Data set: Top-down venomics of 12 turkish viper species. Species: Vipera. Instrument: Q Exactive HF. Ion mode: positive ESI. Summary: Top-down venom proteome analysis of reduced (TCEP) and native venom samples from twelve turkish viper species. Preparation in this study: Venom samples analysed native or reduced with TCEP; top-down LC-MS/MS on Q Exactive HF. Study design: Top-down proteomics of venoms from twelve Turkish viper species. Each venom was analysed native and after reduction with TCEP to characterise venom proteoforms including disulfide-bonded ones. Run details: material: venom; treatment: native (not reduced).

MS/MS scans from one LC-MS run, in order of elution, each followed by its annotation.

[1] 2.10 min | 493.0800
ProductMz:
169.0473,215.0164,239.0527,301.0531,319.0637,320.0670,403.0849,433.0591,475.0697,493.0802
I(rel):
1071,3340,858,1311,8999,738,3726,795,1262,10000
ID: Ion C16H22NaO16+, likely [M+Na]+ of C16H22O16; structure open.
Annotated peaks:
  493.0802 = C16H22NaO16+ precursor
  475.0697 = C16H20NaO15+ loss of H2O
  433.0591 = C14H18NaO14+ loss of C2H4O2
  403.0849 = C14H20NaO12+ loss of C2H2O4
  319.0637 = C10H16NaO10+
  301.0531 = C10H14NaO9+
  239.0527 = C9H12NaO6+
  215.0164 = C6H8NaO7+
  169.0473 = C6H10NaO4+
Possible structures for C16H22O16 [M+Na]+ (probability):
  O=C(O)CC(O)(CC(=O)OCC(O)C(O)COC(=O)CC(O)(CC(=O)O)C(=O)O)C(=O)O (in silico) (0.18)
  O=C(O)CC(O)(CC(=O)OCC(O)C(CO)OC(=O)CC(O)(CC(=O)O)C(=O)O)C(=O)O (in silico) (0.03)
  none of these (0.79)

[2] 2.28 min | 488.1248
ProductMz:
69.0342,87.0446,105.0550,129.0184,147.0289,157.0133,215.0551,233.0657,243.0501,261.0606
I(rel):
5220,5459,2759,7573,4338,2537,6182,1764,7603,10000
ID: Ion C16H26NO16+, likely [M+NH4]+ of C16H22O16; structure open. Class: Carboxylic acids and derivatives.
Annotated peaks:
  261.0606 = C10H13O8+
  243.0501 = C10H11O7+
  233.0657 = C9H13O7+
  215.0551 = C9H11O6+
  157.0133 = C6H5O5+
  147.0289 = C5H7O5+
  129.0184 = C5H5O4+
  105.0550 = C4H9O3+
  87.0446 = C4H7O2+
  69.0342 = C4H5O+
Possible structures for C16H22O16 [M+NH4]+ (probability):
  O=C(O)CC(O)(CC(=O)OCC(O)C(O)COC(=O)CC(O)(CC(=O)O)C(=O)O)C(=O)O (in silico) (0.13)
  none of these (0.87)

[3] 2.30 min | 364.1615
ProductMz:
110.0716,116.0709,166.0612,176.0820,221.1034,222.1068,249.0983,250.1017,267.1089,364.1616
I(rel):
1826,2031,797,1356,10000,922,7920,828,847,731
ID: Pglu-his-pro, C16H21N5O5, [M+H]+, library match (level 2). SMILES O=C1CCC(C(=O)NC(Cc2cnc[nH]2)C(=O)N2CCCC2C(=O)O)N1.
Annotated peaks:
  364.1616 = C16H22N5O5+ precursor
  267.1089 = C11H15N4O4+ loss of C5H7NO
  249.0983 = C11H13N4O3+
  221.1034 = C10H13N4O2+
  176.0820 = C9H10N3O+
  166.0612 = C7H8N3O2+
  116.0709 = C5H10NO2+
  110.0716 = C5H8N3+ histidine immonium

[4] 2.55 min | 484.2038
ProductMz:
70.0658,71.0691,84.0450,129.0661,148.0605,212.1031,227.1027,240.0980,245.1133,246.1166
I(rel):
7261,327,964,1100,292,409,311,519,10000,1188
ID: The ion is C20H30N5O9+.
Annotated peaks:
  245.1133 = C10H17N2O5+
  240.0980 = C10H14N3O4+
  212.1031 = C9H14N3O3+
  129.0661 = C5H9N2O2+
  84.0450 = C4H6NO+
  70.0658 = C4H8N+

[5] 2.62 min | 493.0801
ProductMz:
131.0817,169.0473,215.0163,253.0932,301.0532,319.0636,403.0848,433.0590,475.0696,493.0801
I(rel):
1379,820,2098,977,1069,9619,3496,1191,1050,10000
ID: Ion C16H22NaO16+, likely [M+Na]+ of C16H22O16; structure open.
Annotated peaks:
  493.0801 = C16H22NaO16+ precursor
  475.0696 = C16H20NaO15+ loss of H2O
  433.0590 = C14H18NaO14+ loss of C2H4O2
  403.0848 = C14H20NaO12+ loss of C2H2O4
  319.0636 = C10H16NaO10+
  301.0532 = C10H14NaO9+
  253.0932 = C9H17O8+
  215.0163 = C6H8NaO7+
  169.0473 = C6H10NaO4+
Possible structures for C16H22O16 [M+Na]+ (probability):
  O=C(O)CC(O)(CC(=O)OCC(O)C(O)COC(=O)CC(O)(CC(=O)O)C(=O)O)C(=O)O (in silico) (0.18)
  O=C(O)CC(O)(CC(=O)OCC(O)C(CO)OC(=O)CC(O)(CC(=O)O)C(=O)O)C(=O)O (in silico) (0.03)
  none of these (0.79)

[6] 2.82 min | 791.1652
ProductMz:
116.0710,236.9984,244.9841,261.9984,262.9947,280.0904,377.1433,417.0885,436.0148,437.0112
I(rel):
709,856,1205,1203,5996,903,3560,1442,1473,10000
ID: Unknown.

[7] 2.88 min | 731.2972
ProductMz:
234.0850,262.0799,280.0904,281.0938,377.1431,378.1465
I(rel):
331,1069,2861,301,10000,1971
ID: Ion C30H44N8NaO12+, likely [2M+Na]+ of C15H22N4O6; structure open. Another ion of the same compound would help confirm this.
Annotated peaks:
  280.0904 = C10H15N3NaO5+
  262.0799 = C10H13N3NaO4+

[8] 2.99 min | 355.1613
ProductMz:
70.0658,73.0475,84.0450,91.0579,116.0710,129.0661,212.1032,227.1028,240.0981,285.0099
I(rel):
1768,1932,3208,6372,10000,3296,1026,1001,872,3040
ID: Ion C15H23N4O6+, likely [M+H]+ of C15H22N4O6; structure open.
Annotated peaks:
  240.0981 = C10H14N3O4+
  227.1028 = C10H15N2O4+
  212.1032 = C9H14N3O3+
  129.0661 = C5H9N2O2+
  116.0710 = C5H10NO2+
  84.0450 = C4H6NO+
  70.0658 = C4H8N+
Possible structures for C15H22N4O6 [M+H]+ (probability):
  NC(=O)CCC(NC(=O)C1CCC(=O)N1)C(=O)N1CCCC1C(=O)O (in silico) (0.11)
  none of these (0.89)

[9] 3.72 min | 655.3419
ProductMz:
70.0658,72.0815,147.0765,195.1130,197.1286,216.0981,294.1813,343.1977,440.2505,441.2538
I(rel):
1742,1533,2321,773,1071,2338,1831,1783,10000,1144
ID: Ion C28H47N8O10+, likely [M+H]+ of C28H46N8O10; structure open.
Annotated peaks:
  294.1813 = C15H24N3O3+
  216.0981 = C8H14N3O4+
  197.1286 = C10H17N2O2+
  195.1130 = C10H15N2O2+
  147.0765 = C5H11N2O3+
  72.0815 = C4H10N+
  70.0658 = C4H8N+

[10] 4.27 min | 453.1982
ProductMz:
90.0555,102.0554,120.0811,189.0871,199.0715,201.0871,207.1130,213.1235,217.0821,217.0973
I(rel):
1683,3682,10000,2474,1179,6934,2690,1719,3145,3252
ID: Ion C20H29N4O8+, likely [M+H]+ of C20H28N4O8; structure open.
Annotated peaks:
  217.0973 = C12H13N2O2+
  217.0821 = C8H13N2O5+
  213.1235 = C10H17N2O3+
  207.1130 = C11H15N2O2+
  201.0871 = C8H13N2O4+
  199.0715 = C8H11N2O4+
  189.0871 = C7H13N2O4+
  120.0811 = C8H10N+
  102.0554 = C4H8NO2+
  90.0555 = C3H8NO2+
Possible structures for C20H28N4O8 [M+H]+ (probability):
  CC(NC(=O)C(CCC(=O)O)NC(=O)C(CO)NC(=O)C(N)Cc1ccccc1)C(=O)O (in silico) (0.15)
  none of these (0.85)

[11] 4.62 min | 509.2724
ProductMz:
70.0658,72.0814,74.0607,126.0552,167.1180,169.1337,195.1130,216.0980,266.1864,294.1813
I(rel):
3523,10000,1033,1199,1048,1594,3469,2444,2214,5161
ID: Ion C23H37N6O7+, likely [M+H]+ of C23H36N6O7; structure open.
Annotated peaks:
  294.1813 = C15H24N3O3+
  266.1864 = C14H24N3O2+
  216.0980 = C8H14N3O4+
  195.1130 = C10H15N2O2+
  169.1337 = C9H17N2O+
  167.1180 = C9H15N2O+
  126.0552 = C6H8NO2+
  74.0607 = C3H8NO+
  72.0814 = C4H10N+
  70.0658 = C4H8N+

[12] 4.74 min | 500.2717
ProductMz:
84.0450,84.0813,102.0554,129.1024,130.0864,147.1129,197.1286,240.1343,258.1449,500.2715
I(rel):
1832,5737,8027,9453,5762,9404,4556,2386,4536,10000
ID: Ion C22H38N5O8+, likely [M+H]+ of C22H37N5O8; structure open.
Annotated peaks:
  500.2715 = C22H38N5O8+ precursor
  258.1449 = C11H20N3O4+
  240.1343 = C11H18N3O3+
  197.1286 = C10H17N2O2+
  147.1129 = C6H15N2O2+
  130.0864 = C6H12NO2+
  129.1024 = C6H13N2O+
  102.0554 = C4H8NO2+
  84.0813 = C5H10N+
  84.0450 = C4H6NO+

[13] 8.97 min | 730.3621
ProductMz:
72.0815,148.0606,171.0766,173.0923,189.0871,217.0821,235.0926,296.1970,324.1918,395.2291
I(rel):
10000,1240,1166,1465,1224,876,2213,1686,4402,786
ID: Ion C31H52N7O13+, likely [M+H]+ of C31H51N7O13; structure open.
Annotated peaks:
  324.1918 = C16H26N3O4+
  296.1970 = C15H26N3O3+
  235.0926 = C8H15N2O6+
  217.0821 = C8H13N2O5+
  189.0871 = C7H13N2O4+
  173.0923 = C7H13N2O3+
  171.0766 = C7H11N2O3+
  148.0606 = C5H10NO4+
  72.0815 = C4H10N+

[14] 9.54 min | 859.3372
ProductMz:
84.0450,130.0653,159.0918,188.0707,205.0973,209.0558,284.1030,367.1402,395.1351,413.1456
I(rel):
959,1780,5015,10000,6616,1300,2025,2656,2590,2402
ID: The ion is C40H47N10O12+.
Annotated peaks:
  284.1030 = C15H14N3O3+
  209.0558 = C9H9N2O4+
  205.0973 = C11H13N2O2+
  188.0707 = C11H10NO2+
  159.0918 = C10H11N2+
  130.0653 = C9H8N+
  84.0450 = C4H6NO+
Possible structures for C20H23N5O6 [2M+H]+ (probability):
  NC(=O)CC(NC(=O)C1CCC(=O)N1)C(=O)NC(Cc1c[nH]c2ccccc12)C(=O)O (0.30)
  none of these (0.70)

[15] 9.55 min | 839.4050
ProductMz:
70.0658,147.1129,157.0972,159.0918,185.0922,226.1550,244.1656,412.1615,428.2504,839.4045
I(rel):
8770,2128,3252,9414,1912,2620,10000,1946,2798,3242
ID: Ion C39H55N10O11+, likely [M+H]+ of C39H54N10O11; structure open. Class: Peptidomimetics.
Annotated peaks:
  839.4045 = C39H55N10O11+ precursor
  244.1656 = C11H22N3O3+
  226.1550 = C11H20N3O2+
  185.0922 = C8H13N2O3+
  159.0918 = C10H11N2+
  157.0972 = C7H13N2O2+
  147.1129 = C6H15N2O2+
  70.0658 = C4H8N+
Possible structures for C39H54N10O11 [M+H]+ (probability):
  NCCCCC(NC(=O)C1CCCN1C(=O)C(CO)NC(=O)C1CCCN1C(=O)C(Cc1c[nH]c2ccccc12)NC(=O)C(CC(N)=O)NC(=O)C1CCC(=O)N1)C(=O)O (in silico) (0.17)
  none of these (0.83)

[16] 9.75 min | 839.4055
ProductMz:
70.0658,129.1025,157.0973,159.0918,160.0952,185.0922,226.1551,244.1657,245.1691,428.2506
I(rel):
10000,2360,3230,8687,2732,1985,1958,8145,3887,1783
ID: The ion is C39H55N10O11+.
Annotated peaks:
  244.1657 = C11H22N3O3+
  226.1551 = C11H20N3O2+
  185.0922 = C8H13N2O3+
  159.0918 = C10H11N2+
  157.0973 = C7H13N2O2+
  129.1025 = C6H13N2O+
  70.0658 = C4H8N+

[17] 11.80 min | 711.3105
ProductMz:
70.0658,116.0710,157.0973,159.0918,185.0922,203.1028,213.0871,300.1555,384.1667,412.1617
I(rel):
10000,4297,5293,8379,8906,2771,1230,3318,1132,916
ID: Ion C33H43N8O10+, likely [M+H]+ of C33H42N8O10; structure open.
Annotated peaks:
  300.1555 = C13H22N3O5+
  213.0871 = C9H13N2O4+
  203.1028 = C8H15N2O4+
  185.0922 = C8H13N2O3+
  159.0918 = C10H11N2+
  157.0973 = C7H13N2O2+
  116.0710 = C5H10NO2+
  70.0658 = C4H8N+
Possible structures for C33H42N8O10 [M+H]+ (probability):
  NC(=O)CC(NC(=O)C1CCC(=O)N1)C(=O)NC(Cc1c[nH]c2ccccc12)C(=O)N1CCCC1C(=O)NC(CO)C(=O)N1CCCC1C(=O)O (in silico) (0.14)
  none of these (0.86)

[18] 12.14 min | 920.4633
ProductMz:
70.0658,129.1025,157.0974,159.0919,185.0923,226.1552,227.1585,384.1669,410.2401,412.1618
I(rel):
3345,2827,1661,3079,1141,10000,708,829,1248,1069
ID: Ion C44H62N11O11+, likely [M+H]+ of C44H61N11O11; structure open.
Annotated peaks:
  226.1552 = C11H20N3O2+
  185.0923 = C8H13N2O3+
  159.0919 = C10H11N2+
  157.0974 = C7H13N2O2+
  129.1025 = C6H13N2O+
  70.0658 = C4H8N+

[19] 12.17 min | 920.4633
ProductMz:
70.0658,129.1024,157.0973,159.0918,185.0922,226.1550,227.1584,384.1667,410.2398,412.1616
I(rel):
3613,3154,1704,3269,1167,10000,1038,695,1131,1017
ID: The ion is C44H62N11O11+.
Annotated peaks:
  226.1550 = C11H20N3O2+
  185.0922 = C8H13N2O3+
  159.0918 = C10H11N2+
  157.0973 = C7H13N2O2+
  129.1024 = C6H13N2O+
  70.0658 = C4H8N+

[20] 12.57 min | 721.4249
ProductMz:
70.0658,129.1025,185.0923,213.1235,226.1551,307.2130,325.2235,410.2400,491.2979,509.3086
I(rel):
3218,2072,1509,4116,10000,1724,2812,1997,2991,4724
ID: Ion C34H57N8O9+, likely [M+H]+ of C34H56N8O9; structure open. Class: Polypeptides.
Annotated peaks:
  509.3086 = C24H41N6O6+
  226.1551 = C11H20N3O2+
  213.1235 = C10H17N2O3+
  185.0923 = C8H13N2O3+
  129.1025 = C6H13N2O+
  70.0658 = C4H8N+
Possible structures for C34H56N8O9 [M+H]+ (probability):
  CC(C)C(NC(=O)C(CCCCN)NC(=O)C1CCCN1C(=O)C(CO)NC(=O)C1CCCN1)C(=O)N1CCCC1C(=O)N1CCCC1C(=O)O (in silico) (0.12)
  none of these (0.88)

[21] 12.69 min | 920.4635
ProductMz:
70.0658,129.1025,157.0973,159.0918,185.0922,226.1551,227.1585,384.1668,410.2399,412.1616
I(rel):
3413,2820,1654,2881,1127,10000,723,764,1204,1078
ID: Ion C44H62N11O11+, likely [M+H]+ of C44H61N11O11; structure open.
Annotated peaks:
  226.1551 = C11H20N3O2+
  185.0922 = C8H13N2O3+
  159.0918 = C10H11N2+
  157.0973 = C7H13N2O2+
  129.1025 = C6H13N2O+
  70.0658 = C4H8N+

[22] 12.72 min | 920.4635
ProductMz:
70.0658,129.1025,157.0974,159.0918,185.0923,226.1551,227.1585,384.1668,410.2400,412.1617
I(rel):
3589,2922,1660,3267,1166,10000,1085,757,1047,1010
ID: The ion is C44H62N11O11+.
Annotated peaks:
  226.1551 = C11H20N3O2+
  185.0923 = C8H13N2O3+
  159.0918 = C10H11N2+
  157.0974 = C7H13N2O2+
  129.1025 = C6H13N2O+
  70.0658 = C4H8N+

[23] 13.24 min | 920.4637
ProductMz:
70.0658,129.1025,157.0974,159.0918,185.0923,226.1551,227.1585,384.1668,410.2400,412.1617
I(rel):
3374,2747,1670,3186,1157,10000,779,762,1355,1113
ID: Ion C44H62N11O11+, likely [M+H]+ of C44H61N11O11; structure open.
Annotated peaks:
  226.1551 = C11H20N3O2+
  185.0923 = C8H13N2O3+
  159.0918 = C10H11N2+
  157.0974 = C7H13N2O2+
  129.1025 = C6H13N2O+
  70.0658 = C4H8N+

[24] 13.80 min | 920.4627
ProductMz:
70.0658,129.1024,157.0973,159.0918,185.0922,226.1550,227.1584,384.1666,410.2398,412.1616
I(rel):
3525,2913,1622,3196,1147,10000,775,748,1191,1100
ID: Ion C44H62N11O11+, likely [M+H]+ of C44H61N11O11; structure open.
Annotated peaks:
  226.1550 = C11H20N3O2+
  185.0922 = C8H13N2O3+
  159.0918 = C10H11N2+
  157.0973 = C7H13N2O2+
  129.1024 = C6H13N2O+
  70.0658 = C4H8N+

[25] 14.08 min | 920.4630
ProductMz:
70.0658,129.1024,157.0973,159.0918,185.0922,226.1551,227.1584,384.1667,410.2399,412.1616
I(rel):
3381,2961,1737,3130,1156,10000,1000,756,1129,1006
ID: Ion C44H62N11O11+, likely [M+H]+ of C44H61N11O11; structure open.
Annotated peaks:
  226.1551 = C11H20N3O2+
  185.0922 = C8H13N2O3+
  159.0918 = C10H11N2+
  157.0973 = C7H13N2O2+
  129.1024 = C6H13N2O+
  70.0658 = C4H8N+

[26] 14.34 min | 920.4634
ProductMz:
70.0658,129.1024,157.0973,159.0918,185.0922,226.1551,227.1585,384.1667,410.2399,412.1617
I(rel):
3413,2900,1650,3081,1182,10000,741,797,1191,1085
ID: Ion C44H62N11O11+, likely [M+H]+ of C44H61N11O11; structure open.
Annotated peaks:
  226.1551 = C11H20N3O2+
  185.0922 = C8H13N2O3+
  159.0918 = C10H11N2+
  157.0973 = C7H13N2O2+
  129.1024 = C6H13N2O+
  70.0658 = C4H8N+

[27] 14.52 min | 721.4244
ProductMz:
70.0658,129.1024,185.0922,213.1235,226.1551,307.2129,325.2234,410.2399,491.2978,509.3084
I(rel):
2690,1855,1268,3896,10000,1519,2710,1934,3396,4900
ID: Ion C34H57N8O9+, likely [M+H]+ of C34H56N8O9; structure open.
Annotated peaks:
  509.3084 = C24H41N6O6+
  226.1551 = C11H20N3O2+
  213.1235 = C10H17N2O3+
  185.0922 = C8H13N2O3+
  129.1024 = C6H13N2O+
  70.0658 = C4H8N+
Possible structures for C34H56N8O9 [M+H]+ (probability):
  CC(C)C(NC(=O)C(CCCCN)NC(=O)C1CCCN1C(=O)C(CO)NC(=O)C1CCCN1)C(=O)N1CCCC1C(=O)N1CCCC1C(=O)O (in silico) (0.12)
  none of these (0.88)

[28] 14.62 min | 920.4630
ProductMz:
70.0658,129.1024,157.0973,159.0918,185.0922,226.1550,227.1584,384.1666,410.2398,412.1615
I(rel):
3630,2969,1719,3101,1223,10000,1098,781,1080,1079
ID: Ion C44H62N11O11+, likely [M+H]+ of C44H61N11O11; structure open.
Annotated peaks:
  226.1550 = C11H20N3O2+
  185.0922 = C8H13N2O3+
  159.0918 = C10H11N2+
  157.0973 = C7H13N2O2+
  129.1024 = C6H13N2O+
  70.0658 = C4H8N+

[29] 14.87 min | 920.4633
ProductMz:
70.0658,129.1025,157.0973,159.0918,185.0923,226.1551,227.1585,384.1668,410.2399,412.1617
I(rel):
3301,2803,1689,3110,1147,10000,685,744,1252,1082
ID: Ion C44H62N11O11+, likely [M+H]+ of C44H61N11O11; structure open.
Annotated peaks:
  226.1551 = C11H20N3O2+
  185.0923 = C8H13N2O3+
  159.0918 = C10H11N2+
  157.0973 = C7H13N2O2+
  129.1025 = C6H13N2O+
  70.0658 = C4H8N+

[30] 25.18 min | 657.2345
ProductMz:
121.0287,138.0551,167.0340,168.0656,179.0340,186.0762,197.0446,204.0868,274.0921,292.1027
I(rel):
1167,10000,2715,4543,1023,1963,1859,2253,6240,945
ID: Neutral formula C25H42N2O19 ([M+H-H2O]+); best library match 3'-SLN, SMILES CC(=O)NC1C(O)OC(CO)C(OC2OC(CO)C(O)C(OC3(C(=O)O)CC(O)C(NC(C)=O)C(C(O)C(O)CO)O3)C2O)C1O. Alternative with the same formula: 6'-SLN (CC(=O)NC1C(O)OC(CO)C(OC2OC(COC3(C(=O)O)CC(O)C(NC(C)=O)C(C(O)C(O)CO)O3)C(O)C(O)C2O)C1O).
Annotated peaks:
  292.1027 = C11H18NO8+
  274.0921 = C11H16NO7+
  204.0868 = C8H14NO5+
  197.0446 = C9H9O5+
  186.0762 = C8H12NO4+
  179.0340 = C9H7O4+
  168.0656 = C8H10NO3+
  167.0340 = C8H7O4+
  138.0551 = C7H8NO2+
  121.0287 = C7H5O2+

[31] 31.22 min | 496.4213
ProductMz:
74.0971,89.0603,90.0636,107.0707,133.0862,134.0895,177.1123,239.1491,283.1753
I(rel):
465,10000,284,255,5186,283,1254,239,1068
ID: Ion C26H58NO7+, likely [M+NH4]+ of C26H54O7; structure open.
Annotated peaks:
  283.1753 = C12H27O7+
Possible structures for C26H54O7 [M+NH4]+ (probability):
  3,6,9,12,15,18-Hexaoxadotriacontan-1-ol, CCCCCCCCCCCCCCOCCOCCOCCOCCOCCOCCO (0.30)
  CCCCCCCCCCCCC(C)OCCOCCOCCOCCOCCOCCO (in silico) (0.07)
  none of these (0.63)

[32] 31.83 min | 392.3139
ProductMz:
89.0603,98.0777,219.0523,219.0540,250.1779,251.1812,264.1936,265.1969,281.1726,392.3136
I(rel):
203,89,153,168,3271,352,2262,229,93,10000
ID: No confident match or formula.

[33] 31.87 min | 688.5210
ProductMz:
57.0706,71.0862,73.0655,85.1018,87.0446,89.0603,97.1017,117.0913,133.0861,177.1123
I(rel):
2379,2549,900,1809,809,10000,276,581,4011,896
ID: Ion C34H74NO12+, likely [M+NH4]+ of C34H70O12; structure open. Class: Organooxygen compounds.
Annotated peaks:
  177.1123 = C8H17O4+
  133.0861 = C6H13O3+
  117.0913 = C6H13O2+
  89.0603 = C4H9O2+
  87.0446 = C4H7O2+
  85.1018 = C6H13+
  73.0655 = C4H9O+
  71.0862 = C5H11+
  57.0706 = C4H9+
Possible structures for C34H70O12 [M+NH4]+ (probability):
  CCCCCCCCCCCCOCCOCCOCCOCCOCCOCCOCCOCCOCCOCCOCCO (0.52)
  none of these (0.48)

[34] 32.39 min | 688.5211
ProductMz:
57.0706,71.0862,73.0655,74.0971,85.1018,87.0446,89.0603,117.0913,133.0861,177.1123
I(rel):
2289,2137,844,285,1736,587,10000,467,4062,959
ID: Ion C34H74NO12+, likely [M+NH4]+ of C34H70O12; structure open.
Annotated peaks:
  177.1123 = C8H17O4+
  133.0861 = C6H13O3+
  117.0913 = C6H13O2+
  89.0603 = C4H9O2+
  87.0446 = C4H7O2+
  85.1018 = C6H13+
  73.0655 = C4H9O+
  71.0862 = C5H11+
  57.0706 = C4H9+
Possible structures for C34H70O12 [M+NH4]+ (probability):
  CCCCCCCCCCCCOCCOCCOCCOCCOCCOCCOCCOCCOCCOCCOCCO (0.52)
  none of these (0.48)

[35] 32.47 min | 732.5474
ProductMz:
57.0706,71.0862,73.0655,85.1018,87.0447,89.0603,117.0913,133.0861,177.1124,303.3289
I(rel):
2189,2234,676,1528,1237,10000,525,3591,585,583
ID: Ion C36H78NO13+, likely [M+NH4]+ of C36H74O13; structure open.
Annotated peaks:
  177.1124 = C8H17O4+
  133.0861 = C6H13O3+
  117.0913 = C6H13O2+
  89.0603 = C4H9O2+
  87.0447 = C4H7O2+
  85.1018 = C6H13+
  73.0655 = C4H9O+
  71.0862 = C5H11+
  57.0706 = C4H9+
Possible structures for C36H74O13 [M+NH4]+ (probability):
  CCCCCCCCCCCCOCCOCCOCCOCCOCCOCCOCCOCCOCCOCCOCCOCCO (0.55)
  none of these (0.45)

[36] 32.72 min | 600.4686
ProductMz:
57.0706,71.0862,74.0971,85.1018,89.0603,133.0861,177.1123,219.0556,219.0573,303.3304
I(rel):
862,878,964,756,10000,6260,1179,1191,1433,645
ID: [M+NH4]+ of C30H62O10: Polidocanol, CCCCCCCCCCCCOCCOCCOCCOCCOCCOCCOCCOCCOCCO, or an isomer much like it.
Annotated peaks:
  177.1123 = C8H17O4+
  133.0861 = C6H13O3+
  89.0603 = C4H9O2+
  85.1018 = C6H13+
  71.0862 = C5H11+
  57.0706 = C4H9+
Possible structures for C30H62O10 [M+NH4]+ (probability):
  Polidocanol, CCCCCCCCCCCCOCCOCCOCCOCCOCCOCCOCCOCCOCCO (0.42)
  none of these (0.58)

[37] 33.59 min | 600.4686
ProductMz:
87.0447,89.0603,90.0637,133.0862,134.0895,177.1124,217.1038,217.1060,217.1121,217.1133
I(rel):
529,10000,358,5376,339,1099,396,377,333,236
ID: [M+NH4]+ of C30H62O10: Polidocanol, CCCCCCCCCCCCOCCOCCOCCOCCOCCOCCOCCOCCOCCO, or an isomer much like it.
Annotated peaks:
  177.1124 = C8H17O4+
  133.0862 = C6H13O3+
  89.0603 = C4H9O2+
  87.0447 = C4H7O2+
Possible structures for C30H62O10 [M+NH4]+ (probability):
  Polidocanol, CCCCCCCCCCCCOCCOCCOCCOCCOCCOCCOCCOCCOCCO (0.43)
  none of these (0.57)

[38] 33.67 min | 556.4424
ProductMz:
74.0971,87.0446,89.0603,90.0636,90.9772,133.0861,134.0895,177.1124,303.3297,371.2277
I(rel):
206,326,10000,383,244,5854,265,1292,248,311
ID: Ion C28H62NO9+, likely [M+NH4]+ of C28H58O9; structure open. Class: Organooxygen compounds.
Annotated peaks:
  177.1124 = C8H17O4+
  133.0861 = C6H13O3+
  89.0603 = C4H9O2+
Possible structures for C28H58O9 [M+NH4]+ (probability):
  Octaethylene glycol monododecyl ether, CCCCCCCCCCCCOCCOCCOCCOCCOCCOCCOCCOCCO (0.61)
  none of these (0.39)
